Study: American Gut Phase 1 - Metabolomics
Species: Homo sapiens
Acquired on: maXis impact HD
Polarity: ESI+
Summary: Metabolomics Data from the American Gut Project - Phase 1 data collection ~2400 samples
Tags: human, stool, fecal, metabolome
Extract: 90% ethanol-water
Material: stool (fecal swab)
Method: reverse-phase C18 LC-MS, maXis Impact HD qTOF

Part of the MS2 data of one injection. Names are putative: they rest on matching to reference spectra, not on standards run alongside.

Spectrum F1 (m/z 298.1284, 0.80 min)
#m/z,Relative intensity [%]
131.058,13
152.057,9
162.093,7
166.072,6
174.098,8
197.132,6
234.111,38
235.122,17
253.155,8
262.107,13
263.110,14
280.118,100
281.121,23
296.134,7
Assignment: Composition C14H20NO6+; not identified further.
Fragment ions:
280.118 C14H18NO5+
262.107 C14H16NO4+
234.111 C13H16NO3+

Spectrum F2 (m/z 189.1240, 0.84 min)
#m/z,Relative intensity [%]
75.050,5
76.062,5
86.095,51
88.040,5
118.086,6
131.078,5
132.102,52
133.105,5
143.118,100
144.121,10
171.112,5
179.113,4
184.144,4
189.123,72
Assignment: Likely formula C8H16N2O3 ([M+H]+, ion C8H17N2O3+). Likely class: Carboxylic acids and derivatives.
Candidates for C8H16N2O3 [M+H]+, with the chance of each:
Gly-Ile, CCC(C)C(NC(=O)CN)C(=O)O (17%)
other (83%)
Fragment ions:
189.123 C8H17N2O3+ precursor
171.112 C8H15N2O2+
143.118 C7H15N2O+
132.102 C6H14NO2+
118.086 C5H12NO2+
88.040 C3H6NO2+
86.095 C5H12N+

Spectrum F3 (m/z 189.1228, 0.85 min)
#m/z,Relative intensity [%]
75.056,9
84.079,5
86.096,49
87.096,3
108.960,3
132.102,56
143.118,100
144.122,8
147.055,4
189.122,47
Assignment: Likely formula C8H16N2O3 ([M+H]+, ion C8H17N2O3+). Likely class: Carboxylic acids and derivatives.
Candidates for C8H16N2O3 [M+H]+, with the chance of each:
Gly-Ile, CCC(C)C(NC(=O)CN)C(=O)O (17%)
other (83%)
Fragment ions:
189.122 C8H17N2O3+ precursor
143.118 C7H15N2O+
132.102 C6H14NO2+
86.096 C5H12N+
75.056 C2H7N2O+

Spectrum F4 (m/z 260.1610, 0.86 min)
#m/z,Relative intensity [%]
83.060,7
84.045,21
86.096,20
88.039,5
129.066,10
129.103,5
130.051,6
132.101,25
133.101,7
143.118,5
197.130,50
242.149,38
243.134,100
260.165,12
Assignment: Likely formula C11H21N3O4 ([M+H]+, ion C11H22N3O4+).
Fragment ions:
243.134 C11H19N2O4+
242.149 C11H20N3O3+
143.118 C7H15N2O+
133.101 C10H13+
132.101 C6H14NO2+
129.066 C5H9N2O2+
88.039 C3H6NO2+
86.096 C5H12N+
84.045 C4H6NO+
83.060 C4H7N2+

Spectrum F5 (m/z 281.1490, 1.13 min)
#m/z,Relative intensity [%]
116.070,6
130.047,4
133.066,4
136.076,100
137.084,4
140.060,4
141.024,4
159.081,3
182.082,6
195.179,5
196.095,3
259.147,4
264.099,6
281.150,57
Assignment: Likely formula C14H20N2O4 ([M+H]+, ion C14H21N2O4+).
Fragment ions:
281.150 C14H21N2O4+ precursor
136.076 C8H10NO+
116.070 C5H10NO2+

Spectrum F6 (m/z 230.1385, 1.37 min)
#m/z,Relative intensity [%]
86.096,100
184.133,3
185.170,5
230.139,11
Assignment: Composition C11H20NO4+; not identified further. Likely class: Carboxylic acids and derivatives.
Fragment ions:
230.139 C11H20NO4+ precursor
86.096 C5H12N+

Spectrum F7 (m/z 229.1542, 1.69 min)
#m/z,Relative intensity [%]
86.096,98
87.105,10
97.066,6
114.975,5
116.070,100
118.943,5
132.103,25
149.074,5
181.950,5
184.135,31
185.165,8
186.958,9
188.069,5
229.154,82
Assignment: Likely formula C11H20N2O3 ([M+H]+, ion C11H21N2O3+). Likely class: Carboxylic acids and derivatives.
Candidates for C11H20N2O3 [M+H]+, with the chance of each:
H-Ile-Pro-OH, CCC(C)C(N)C(=O)N1CCCC1C(=O)O (14%)
Leucylproline, CC(C)CC(N)C(=O)N1CCCC1C(=O)O (11%)
other (75%)
Fragment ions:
229.154 C11H21N2O3+ precursor
185.165 C10H21N2O+
116.070 C5H10NO2+
86.096 C5H12N+

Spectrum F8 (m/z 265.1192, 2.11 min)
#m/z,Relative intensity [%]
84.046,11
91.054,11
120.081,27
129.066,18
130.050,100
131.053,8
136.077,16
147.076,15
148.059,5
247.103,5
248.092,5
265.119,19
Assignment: Formula C13H16N2O4, ion [M+H]+. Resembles Phenylacetylglutamine (c1cccc(CC(O)=NC(CCC(=N)O)C(=O)O)c1) but not peak for peak; possibly an isomer.
Fragment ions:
265.119 C13H17N2O4+ precursor
248.092 C13H14NO4+
147.076 C5H11N2O3+
130.050 C5H8NO3+
129.066 C5H9N2O2+
91.054 C7H7+

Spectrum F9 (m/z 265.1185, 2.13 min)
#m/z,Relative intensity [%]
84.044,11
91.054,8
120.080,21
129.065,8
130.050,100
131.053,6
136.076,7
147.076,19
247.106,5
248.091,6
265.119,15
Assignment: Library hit: Phenylacetylglutamine; C13H16N2O4; [M+H]+; N=C(O)CCC(N=C(O)Cc1ccccc1)C(=O)O.
Fragment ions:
265.119 C13H17N2O4+ precursor
248.091 C13H14NO4+
247.106 C13H15N2O3+
147.076 C5H11N2O3+
136.076 C8H10NO+ from *N=C(O)Cc1ccccc1
130.050 C5H8NO3+ from *C(CCC(=N)O)C(=O)O
129.065 C5H9N2O2+
91.054 C7H7+ benzyl/tropylium
84.044 C4H6NO+

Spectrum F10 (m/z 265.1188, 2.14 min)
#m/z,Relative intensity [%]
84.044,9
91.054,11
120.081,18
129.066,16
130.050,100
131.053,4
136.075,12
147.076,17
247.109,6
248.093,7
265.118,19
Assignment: C13H16N2O4, seen as [M+H]+. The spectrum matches Phenylacetylglutamine, N=C(O)CCC(N=C(O)Cc1ccccc1)C(=O)O (MSI level 2).
Fragment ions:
265.118 C13H17N2O4+ precursor
147.076 C5H11N2O3+
136.075 C8H10NO+ from *N=C(O)Cc1ccccc1
130.050 C5H8NO3+ from *C(CCC(=N)O)C(=O)O
129.066 C5H9N2O2+
91.054 C7H7+ benzyl/tropylium
84.044 C4H6NO+

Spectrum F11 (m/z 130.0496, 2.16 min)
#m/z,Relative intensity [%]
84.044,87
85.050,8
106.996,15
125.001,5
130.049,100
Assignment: Composition C5H8NO3+; not identified further. Possibly formed in the source.
Fragment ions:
130.049 C5H8NO3+ precursor
84.044 C4H6NO+

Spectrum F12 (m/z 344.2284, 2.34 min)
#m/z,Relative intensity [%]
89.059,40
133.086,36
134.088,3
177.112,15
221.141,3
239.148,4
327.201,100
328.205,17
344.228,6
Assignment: [M+NH4]+ of C14H30O8: heptaethylene glycol, OCCOCCOCCOCCOCCOCCOCCO.
Candidates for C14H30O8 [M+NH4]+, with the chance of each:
heptaethylene glycol, OCCOCCOCCOCCOCCOCCOCCO (97%)
other (3%)
Fragment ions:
344.228 C14H34NO8+ precursor
327.201 C14H31O8+
177.112 C8H17O4+ from *CCOCCOCCOCCO
133.086 C6H13O3+ from *CCOCCOCCO
89.059 C4H9O2+ from *CCOCCO

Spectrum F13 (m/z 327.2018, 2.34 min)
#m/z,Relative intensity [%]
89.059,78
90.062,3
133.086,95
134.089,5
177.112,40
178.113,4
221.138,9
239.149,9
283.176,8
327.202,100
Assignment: Composition C14H31O8+; not identified further.
Fragment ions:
327.202 C14H31O8+ precursor
239.149 C10H23O6+
221.138 C10H21O5+
177.112 C8H17O4+
133.086 C6H13O3+
89.059 C4H9O2+

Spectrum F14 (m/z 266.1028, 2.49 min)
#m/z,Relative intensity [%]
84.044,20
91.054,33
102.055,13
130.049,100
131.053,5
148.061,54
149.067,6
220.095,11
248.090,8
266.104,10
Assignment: [M+H]+ of N-Phenylacetylglutamic acid (C13H15NO5); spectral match. O=C(O)CCC(NC(=O)Cc1ccccc1)C(=O)O Regioisomers cannot be ruled out by MS2.
Fragment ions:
266.104 C13H16NO5+ precursor
220.095 C12H14NO3+
148.061 C5H10NO4+ from *NC(CCC(=O)O)C(=O)O
130.049 C5H8NO3+
102.055 C4H8NO2+
91.054 C7H7+ benzyl/tropylium
84.044 C4H6NO+

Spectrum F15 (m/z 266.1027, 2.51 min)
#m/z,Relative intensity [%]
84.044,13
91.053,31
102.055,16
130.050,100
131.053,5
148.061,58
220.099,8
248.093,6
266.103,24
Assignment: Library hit: N-Phenylacetylglutamic acid; C13H15NO5; [M+H]+; O=C(O)CCC(NC(=O)Cc1ccccc1)C(=O)O. No standard was run, so an isomer is possible.
Fragment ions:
266.103 C13H16NO5+ precursor
148.061 C5H10NO4+ from *NC(CCC(=O)O)C(=O)O
130.050 C5H8NO3+
102.055 C4H8NO2+
91.053 C7H7+ benzyl/tropylium
84.044 C4H6NO+

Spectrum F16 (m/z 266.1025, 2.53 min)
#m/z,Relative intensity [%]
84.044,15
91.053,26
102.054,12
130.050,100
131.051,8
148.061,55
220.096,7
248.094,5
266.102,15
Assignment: Putatively N-Phenylacetylglutamic acid (C13H15NO5, [M+H]+): O=C(O)CCC(NC(=O)Cc1ccccc1)C(=O)O Regioisomers cannot be ruled out by MS2.
Fragment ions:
266.102 C13H16NO5+ precursor
220.096 C12H14NO3+
148.061 C5H10NO4+ from *NC(CCC(=O)O)C(=O)O
130.050 C5H8NO3+
102.054 C4H8NO2+
91.053 C7H7+ benzyl/tropylium
84.044 C4H6NO+

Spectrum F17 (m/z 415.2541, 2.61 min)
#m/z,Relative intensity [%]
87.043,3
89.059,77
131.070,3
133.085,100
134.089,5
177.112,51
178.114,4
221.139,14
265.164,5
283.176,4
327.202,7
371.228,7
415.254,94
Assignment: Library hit: Nonaethylene glycol; C18H38O10; [M+H]+; OCCOCCOCCOCCOCCOCCOCCOCCOCCO. Regioisomers cannot be ruled out by MS2.
Fragment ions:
415.254 C18H39O10+ precursor
371.228 C16H35O9+
327.202 C14H31O8+ from *OCCOCCOCCOCCOCCOCCOCCO
283.176 C12H27O7+ from *OCCOCCOCCOCCOCCOCCO
265.164 C12H25O6+ from *CCOCCOCCOCCOCCOCCO
221.139 C10H21O5+ from *CCOCCOCCOCCOCCO
177.112 C8H17O4+ from *CCOCCOCCOCCO
133.085 C6H13O3+ from *CCOCCOCCO
131.070 C6H11O3+
89.059 C4H9O2+ from *CCOCCO
87.043 C4H7O2+

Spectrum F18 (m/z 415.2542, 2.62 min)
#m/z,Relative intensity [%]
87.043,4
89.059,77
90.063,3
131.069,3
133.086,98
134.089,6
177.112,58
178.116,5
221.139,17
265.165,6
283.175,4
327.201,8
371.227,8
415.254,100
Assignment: Nonaethylene glycol, C18H38O10, [M+H]+, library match (level 2). SMILES OCCOCCOCCOCCOCCOCCOCCOCCOCCO.
Fragment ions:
415.254 C18H39O10+ precursor
371.227 C16H35O9+
327.201 C14H31O8+ from *OCCOCCOCCOCCOCCOCCOCCO
283.175 C12H27O7+ from *OCCOCCOCCOCCOCCOCCO
265.165 C12H25O6+ from *CCOCCOCCOCCOCCOCCO
221.139 C10H21O5+ from *CCOCCOCCOCCOCCO
177.112 C8H17O4+ from *CCOCCOCCOCCO
133.086 C6H13O3+ from *CCOCCOCCO
131.069 C6H11O3+
89.059 C4H9O2+ from *CCOCCO
87.043 C4H7O2+

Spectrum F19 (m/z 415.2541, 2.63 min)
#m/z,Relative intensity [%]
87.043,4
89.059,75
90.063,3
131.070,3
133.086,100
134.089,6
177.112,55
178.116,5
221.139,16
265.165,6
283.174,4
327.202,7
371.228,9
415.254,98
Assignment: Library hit: Nonaethylene glycol; C18H38O10; [M+H]+; OCCOCCOCCOCCOCCOCCOCCOCCOCCO. A positional isomer or stereoisomer could give the same spectrum.
Fragment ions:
415.254 C18H39O10+ precursor
371.228 C16H35O9+
327.202 C14H31O8+ from *OCCOCCOCCOCCOCCOCCOCCO
283.174 C12H27O7+ from *OCCOCCOCCOCCOCCOCCO
265.165 C12H25O6+ from *CCOCCOCCOCCOCCOCCO
221.139 C10H21O5+ from *CCOCCOCCOCCOCCO
177.112 C8H17O4+ from *CCOCCOCCOCCO
133.086 C6H13O3+ from *CCOCCOCCO
131.070 C6H11O3+
89.059 C4H9O2+ from *CCOCCO
87.043 C4H7O2+

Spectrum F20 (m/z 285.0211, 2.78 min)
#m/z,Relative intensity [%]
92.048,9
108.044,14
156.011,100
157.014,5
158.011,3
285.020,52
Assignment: [M+H]+ of C10H9ClN4O2S: Sulfachloropyridazine, Nc1ccc(S(=O)(=O)Nc2ccc(Cl)nn2)cc1.
Candidates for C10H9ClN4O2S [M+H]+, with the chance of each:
Sulfachloropyridazine, Nc1ccc(S(=O)(=O)Nc2ccc(Cl)nn2)cc1 (91%)
Sulfaclozine, Nc1ccc(S(=O)(=O)Nc2cncc(Cl)n2)cc1 (4%)
other (5%)
Fragment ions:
285.020 C10H10ClN4O2S+ precursor
156.011 C6H6NO2S+ from *S(=O)(=O)c1ccc(N)cc1
108.044 C6H6NO+

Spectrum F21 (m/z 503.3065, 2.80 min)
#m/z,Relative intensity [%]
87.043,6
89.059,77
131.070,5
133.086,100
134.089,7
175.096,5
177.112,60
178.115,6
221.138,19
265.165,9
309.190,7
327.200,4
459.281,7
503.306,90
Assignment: Neutral formula C22H46O12 ([M+H]+); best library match undecaethylene glycol, SMILES OCCOCCOCCOCCOCCOCCOCCOCCOCCOCCOCCO.
Fragment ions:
503.306 C22H47O12+ precursor
459.281 C20H43O11+
327.200 C14H31O8+ from *OCCOCCOCCOCCOCCOCCOCCO
265.165 C12H25O6+ from *CCOCCOCCOCCOCCOCCO
221.138 C10H21O5+ from *CCOCCOCCOCCOCCO
177.112 C8H17O4+ from *CCOCCOCCOCCO
175.096 C8H15O4+
133.086 C6H13O3+ from *CCOCCOCCO
131.070 C6H11O3+
89.059 C4H9O2+ from *CCOCCO
87.043 C4H7O2+

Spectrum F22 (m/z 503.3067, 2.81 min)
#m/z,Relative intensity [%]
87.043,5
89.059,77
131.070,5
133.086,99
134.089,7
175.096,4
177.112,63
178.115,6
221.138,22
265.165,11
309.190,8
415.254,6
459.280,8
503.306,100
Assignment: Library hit: undecaethylene glycol; C22H46O12; [M+H]+; C(COCCOCCOCCOCCOCCO)OCCOCCOCCOCCOCCO.
Fragment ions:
503.306 C22H47O12+ precursor
265.165 C12H25O6+ from *CCOCCOCCOCCOCCOCCO
221.138 C10H21O5+ from *CCOCCOCCOCCOCCO
177.112 C8H17O4+ from *CCOCCOCCOCCO
175.096 C8H15O4+
133.086 C6H13O3+ from *CCOCCOCCO
131.070 C6H11O3+
89.059 C4H9O2+ from *CCOCCO
87.043 C4H7O2+

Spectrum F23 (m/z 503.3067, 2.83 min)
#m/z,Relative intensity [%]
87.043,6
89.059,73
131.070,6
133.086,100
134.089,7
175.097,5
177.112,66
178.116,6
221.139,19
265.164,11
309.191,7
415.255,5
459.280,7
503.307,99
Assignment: Neutral formula C22H46O12 ([M+H]+); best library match undecaethylene glycol, SMILES OCCOCCOCCOCCOCCOCCOCCOCCOCCOCCOCCO.
Fragment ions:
503.307 C22H47O12+ precursor
265.164 C12H25O6+ from *CCOCCOCCOCCOCCOCCO
221.139 C10H21O5+ from *CCOCCOCCOCCOCCO
177.112 C8H17O4+ from *CCOCCOCCOCCO
175.097 C8H15O4+
133.086 C6H13O3+ from *CCOCCOCCO
131.070 C6H11O3+
89.059 C4H9O2+ from *CCOCCO
87.043 C4H7O2+

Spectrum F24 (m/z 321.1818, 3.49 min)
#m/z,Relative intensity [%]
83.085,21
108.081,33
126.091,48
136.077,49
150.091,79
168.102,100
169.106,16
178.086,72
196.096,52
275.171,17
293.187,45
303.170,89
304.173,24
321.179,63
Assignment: Likely formula C17H24N2O4 ([M+H]+, ion C17H25N2O4+).
Fragment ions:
321.179 C17H25N2O4+ precursor
303.170 C17H23N2O3+
293.187 C16H25N2O3+
196.096 C10H14NO3+
178.086 C10H12NO2+
168.102 C9H14NO2+
150.091 C9H12NO+
126.091 C7H12NO+
108.081 C7H10N+
83.085 C6H11+

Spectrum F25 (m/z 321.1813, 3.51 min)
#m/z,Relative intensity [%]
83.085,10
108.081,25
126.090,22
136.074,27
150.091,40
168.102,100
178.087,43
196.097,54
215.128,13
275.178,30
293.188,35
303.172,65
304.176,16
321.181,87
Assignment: Likely formula C17H24N2O4 ([M+H]+, ion C17H25N2O4+).
Fragment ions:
321.181 C17H25N2O4+ precursor
215.128 C11H19O4+
196.097 C10H14NO3+
178.087 C10H12NO2+
168.102 C9H14NO2+
150.091 C9H12NO+
108.081 C7H10N+
83.085 C6H11+

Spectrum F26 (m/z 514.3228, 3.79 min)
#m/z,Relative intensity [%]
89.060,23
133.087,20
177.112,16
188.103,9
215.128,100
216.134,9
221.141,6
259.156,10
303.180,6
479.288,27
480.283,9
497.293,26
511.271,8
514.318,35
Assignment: Likely formula C23H44O11 ([M+NH4]+, ion C23H48NO11+).
Candidates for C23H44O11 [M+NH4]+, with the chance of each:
O=C(O)CCCCCCCC(=O)OCCOCCOCCOCCOCCOCCOCCO (in silico) (20%)
other (80%)
Fragment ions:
514.318 C23H48NO11+ precursor
497.293 C23H45O11+
215.128 C11H19O4+
177.112 C8H17O4+
89.060 C4H9O2+

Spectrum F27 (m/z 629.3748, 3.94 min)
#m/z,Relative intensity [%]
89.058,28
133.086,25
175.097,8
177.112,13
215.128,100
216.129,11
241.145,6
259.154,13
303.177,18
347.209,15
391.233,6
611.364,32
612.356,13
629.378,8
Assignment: Likely formula C29H56O14 ([M+H]+, ion C29H57O14+).
Candidates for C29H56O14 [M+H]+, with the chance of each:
O=C(O)CCCCCCCC(=O)OCCOCCOCCOCCOCCOCCOCCOCCOCCOCCO (in silico) (20%)
other (80%)
Fragment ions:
629.378 C29H57O14+ precursor
611.364 C29H55O13+
391.233 C19H35O8+
259.154 C13H23O5+
215.128 C11H19O4+
177.112 C8H17O4+
175.097 C8H15O4+
133.086 C6H13O3+

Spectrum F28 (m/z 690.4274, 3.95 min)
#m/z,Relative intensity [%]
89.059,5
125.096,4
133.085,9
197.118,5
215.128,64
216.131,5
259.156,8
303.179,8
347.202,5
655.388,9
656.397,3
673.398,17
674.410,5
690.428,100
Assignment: Likely formula C31H60O15 ([M+NH4]+, ion C31H64NO15+).
Candidates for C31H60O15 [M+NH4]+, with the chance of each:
O=C(O)CCCCCCCC(=O)OCCOCCOCCOCCOCCOCCOCCOCCOCCOCCOCCO (in silico) (19%)
other (81%)
Fragment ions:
690.428 C31H64NO15+ precursor
673.398 C31H61O15+
655.388 C31H59O14+
303.179 C15H27O6+
259.156 C16H21NO2+•
215.128 C11H19O4+
133.085 C6H13O3+
125.096 C8H13O+
89.059 C4H9O2+

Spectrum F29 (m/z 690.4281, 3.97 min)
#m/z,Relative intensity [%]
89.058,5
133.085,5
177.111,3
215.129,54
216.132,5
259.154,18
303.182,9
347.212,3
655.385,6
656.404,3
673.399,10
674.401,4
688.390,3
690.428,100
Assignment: Composition C31H64NO15+; not identified further.
Fragment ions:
690.428 C31H64NO15+ precursor
673.399 C31H61O15+
655.385 C31H59O14+
303.182 C18H25NO3+•
259.154 C13H23O5+
215.129 C14H17NO+•
177.111 C8H17O4+
133.085 C6H13O3+

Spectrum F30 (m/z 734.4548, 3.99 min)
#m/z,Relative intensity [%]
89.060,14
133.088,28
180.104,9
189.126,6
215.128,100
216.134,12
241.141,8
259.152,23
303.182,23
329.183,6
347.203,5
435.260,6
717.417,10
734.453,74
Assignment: Composition C33H68NO16+; not identified further.
Fragment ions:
734.453 C33H68NO16+ precursor
303.182 C18H25NO3+•
259.152 C13H23O5+
215.128 C11H19O4+
89.060 C4H9O2+

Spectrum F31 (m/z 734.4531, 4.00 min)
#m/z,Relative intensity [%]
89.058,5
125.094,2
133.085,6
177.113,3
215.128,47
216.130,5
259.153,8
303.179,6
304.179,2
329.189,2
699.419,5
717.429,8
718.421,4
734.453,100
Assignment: Likely formula C33H64O16 ([M+NH4]+, ion C33H68NO16+).
Candidates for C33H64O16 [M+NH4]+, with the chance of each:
O=C(O)CCCCCCCC(=O)OCCOCCOCCOCCOCCOCCOCCOCCOCCOCCOCCOCCO (in silico) (19%)
other (81%)
Fragment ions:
734.453 C33H68NO16+ precursor
718.421 C32H64NO16+
717.429 C33H65O16+
699.419 C33H63O15+
329.189 C24H25O+
303.179 C15H27O6+
259.153 C13H23O5+
215.128 C11H19O4+

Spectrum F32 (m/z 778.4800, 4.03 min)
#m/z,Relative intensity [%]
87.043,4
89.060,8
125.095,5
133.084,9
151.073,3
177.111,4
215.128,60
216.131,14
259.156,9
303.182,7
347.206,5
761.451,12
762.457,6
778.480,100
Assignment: Likely formula C35H68O17 ([M+NH4]+, ion C35H72NO17+).
Candidates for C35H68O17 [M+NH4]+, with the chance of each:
O=C(O)CCCCCCCC(=O)OCCOCCOCCOCCOCCOCCOCCOCCOCCOCCOCCOCCOCCO (in silico) (20%)
other (80%)
Fragment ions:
778.480 C35H72NO17+ precursor
761.451 C35H69O17+
347.206 C17H31O7+
303.182 C18H25NO3+•
259.156 C16H21NO2+•
215.128 C11H19O4+
177.111 C8H17O4+
125.095 C8H13O+
89.060 C4H9O2+
87.043 C4H7O2+

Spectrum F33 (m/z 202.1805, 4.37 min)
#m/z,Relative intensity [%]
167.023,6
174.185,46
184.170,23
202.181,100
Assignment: Likely formula C11H23NO2 ([M+H]+, ion C11H24NO2+).
Candidates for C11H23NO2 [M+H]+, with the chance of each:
CCCCCCCCN(C=O)CCO (in silico) (18%)
other (82%)
Fragment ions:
202.181 C11H24NO2+ precursor
184.170 C11H22NO+
174.185 C10H24NO+
